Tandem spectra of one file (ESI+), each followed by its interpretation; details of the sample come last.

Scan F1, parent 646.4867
(89.060;109)
(133.086;302)
(147.082;80)
(165.090;93)
(177.111;204)
(209.118;90) C12H17O3+
(219.172;68)
(221.140;92)
(233.184;68)
(235.169;195) C15H23O2+
(247.212;109)
(277.216;115) C18H29O2+
(341.201;62)
(347.291;269)
(447.261;356) C22H39O9+
(503.325;209)
(517.339;1066) C27H49O9+
(559.386;784) C30H55O9+
(573.398;342) C31H57O9+
(629.462;1878) C35H65O9+
(644.435;74)
(646.489;9999) C35H68NO9+ precursor
-> Ion C35H68NO9+, likely [M+NH4]+ of C35H64O9; structure open. Likely class: Benzene and substituted derivatives. Estimated probability 0.98. Eluted at 2.5 min.

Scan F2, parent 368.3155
(57.072;276)
(93.073;636)
(95.052;231)
(121.064;2544) C8H9O+
(165.091;1490) C10H13O2+
(183.101;9999) C10H15O3+
(239.165;2272) C14H23O3+
(295.227;1321) C18H31O3+
(368.314;8124) C22H42NO3+ precursor
-> Ion C22H42NO3+, likely [M+NH4]+ of C22H38O3; structure open. Estimated probability 0.91. Eluted at 2.5 min.

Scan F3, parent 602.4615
(89.060;136)
(121.064;142) C8H9O+
(133.086;353)
(147.081;83)
(165.090;152) C10H13O2+
(177.113;227)
(191.141;96)
(209.115;147)
(221.141;127)
(235.170;149) C15H23O2+
(277.218;161) C18H29O2+
(291.233;134) C19H31O2+
(347.295;299)
(403.233;768) C20H35O8+
(459.296;295) C24H43O8+
(461.334;75)
(473.312;1562) C25H45O8+
(515.357;1271) C28H51O8+
(529.374;423) C29H53O8+
(559.297;131)
(585.436;2341) C33H61O8+
(602.462;9999) C33H64NO8+ precursor
-> Ion C33H64NO8+, likely [M+NH4]+ of C33H60O8; structure open. Estimated probability 0.94. Eluted at 2.5 min.

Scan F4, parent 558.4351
(71.087;71)
(89.062;198)
(121.064;315) C8H9O+
(133.086;324)
(135.077;63)
(149.091;70)
(165.090;307)
(177.112;298)
(209.118;238) C12H17O3+
(235.167;192)
(271.150;101)
(277.216;362) C18H29O2+
(291.234;91)
(347.294;170)
(359.205;1857) C18H31O7+
(415.270;386) C22H39O7+
(429.286;1886) C23H41O7+
(471.330;1492) C26H47O7+
(485.350;542)
(541.408;2639) C31H57O7+
(556.648;91)
(558.435;9999) C31H60NO7+ precursor
-> Ion C31H60NO7+, likely [M+NH4]+ of C31H56O7; structure open. Likely class: Benzene and substituted derivatives. Estimated probability 0.97. Eluted at 2.6 min.

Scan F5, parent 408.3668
(89.057;554)
(133.079;677)
(149.020;1434)
(195.123;5419) C8H19O5+
(391.342;9999) C22H47O5+
(408.367;8817) C22H50NO5+ precursor
-> Ion C22H50NO5+, likely [M+NH4]+ of C22H46O5; structure open. Likely class: Organooxygen compounds. Estimated probability 0.98. Eluted at 2.6 min.
Ranked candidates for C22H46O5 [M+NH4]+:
  2-[2-[2-(2-tetradecoxyethoxy)ethoxy]ethoxy]ethanol, CCCCCCCCCCCCCCOCCOCCOCCOCCO: 43%
  not listed: 57%

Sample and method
Method: positive mode
Run type: pooled QC
Study: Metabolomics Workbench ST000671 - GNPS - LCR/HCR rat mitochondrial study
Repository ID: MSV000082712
